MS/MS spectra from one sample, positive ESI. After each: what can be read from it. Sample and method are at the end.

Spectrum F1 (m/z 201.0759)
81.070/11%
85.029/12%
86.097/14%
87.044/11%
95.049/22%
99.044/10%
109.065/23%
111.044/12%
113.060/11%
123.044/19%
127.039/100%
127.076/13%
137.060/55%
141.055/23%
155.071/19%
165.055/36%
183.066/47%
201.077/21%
Formula C9H12O5 ([M+H]+), rings plus double bonds: 4. No structure assigned. Retention time: 6.3 min.
Assigned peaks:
81.070: C6H9+
85.029: C4H5O2+
87.044: C4H7O2+
95.049: C6H7O+
99.044: C5H7O2+
109.065: C7H9O+ (C2H4O4 lost)
111.044: C6H7O2+ (C3H6O3 lost)
113.060: C6H9O2+ (C3H4O3 lost)
123.044: C7H7O2+ (C2H6O3 lost)
127.039: C6H7O3+ (C3H6O2 lost)
127.076: C7H11O2+ (C2H2O3 lost)
137.060: C8H9O2+ (CH2O2 + H2O lost)
141.055: C7H9O3+ (C2H4O2 lost)
155.071: C8H11O3+ (CH2O2 lost)
165.055: C9H9O3+ (2 H2O lost)
183.066: C9H11O4+ (H2O lost)
201.077: C9H13O5+ precursor

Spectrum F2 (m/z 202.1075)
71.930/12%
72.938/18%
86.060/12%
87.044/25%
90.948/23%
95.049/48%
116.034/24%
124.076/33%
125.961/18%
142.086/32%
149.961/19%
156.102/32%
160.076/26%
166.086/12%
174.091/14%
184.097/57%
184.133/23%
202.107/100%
Composition C9H16NO4+; not identified further. Confidence 1.00. Retention time: 6.2 min.
Chance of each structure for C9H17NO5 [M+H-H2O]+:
pantothenic acid, CC(C)(CO)C(O)C(=O)NCCC(=O)O: 0.11
other: 0.89
Assigned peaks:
86.060: C4H8NO+
87.044: C4H7O2+
95.049: C6H7O+
116.034: C4H6NO3+ (C5H10O lost)
124.076: C7H10NO+ (C2H6O3 lost)
142.086: C7H12NO2+ (C2H4O2 lost)
156.102: C8H14NO2+ (CH2O2 lost)
166.086: C9H12NO2+ (2 H2O lost)
184.097: C9H14NO3+ (H2O lost)
202.107: C9H16NO4+ precursor

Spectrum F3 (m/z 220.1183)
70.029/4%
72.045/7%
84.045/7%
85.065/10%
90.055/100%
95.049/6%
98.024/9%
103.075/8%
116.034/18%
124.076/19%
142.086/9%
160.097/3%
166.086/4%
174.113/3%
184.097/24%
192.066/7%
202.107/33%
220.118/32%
Putatively pantothenic acid (C9H17NO5, [M+H]+): CC(C)(CO)C(O)C(=O)NCCC(=O)O. Compound class: Organooxygen compounds. Retention time: 6.2 min.
Assigned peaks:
70.029: C3H4NO+
72.045: C3H6NO+
85.065: C5H9O+
90.055: C3H8NO2+
95.049: C6H7O+
98.024: C4H4NO2+
103.075: C5H11O2+ (piece *C(O)C(C)(C)CO)
116.034: C4H6NO3+ (piece *C(=O)NCCC(=O)O)
124.076: C7H10NO+ (C2H8O4 lost)
142.086: C7H12NO2+ (C2H6O3 lost)
160.097: C7H14NO3+ (piece *CNC(=O)C(O)C(C)(C)CO)
166.086: C9H12NO2+ (3 H2O lost)
174.113: C8H16NO3+ (CH2O2 lost)
184.097: C9H14NO3+ (2 H2O lost)
202.107: C9H16NO4+ (H2O lost)
220.118: C9H18NO5+ precursor

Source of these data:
Source: Solanum lycopersicum
Mass spectrometer: Q Exactive
Study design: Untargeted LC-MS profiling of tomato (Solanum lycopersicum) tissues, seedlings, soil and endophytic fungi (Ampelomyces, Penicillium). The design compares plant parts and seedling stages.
Sample: extract: methanol-water (1:1); material: Endocarp; method: Scherzo column, positive ESI, Q Exactive
Dataset: Tomato Endophyte Positive Mode
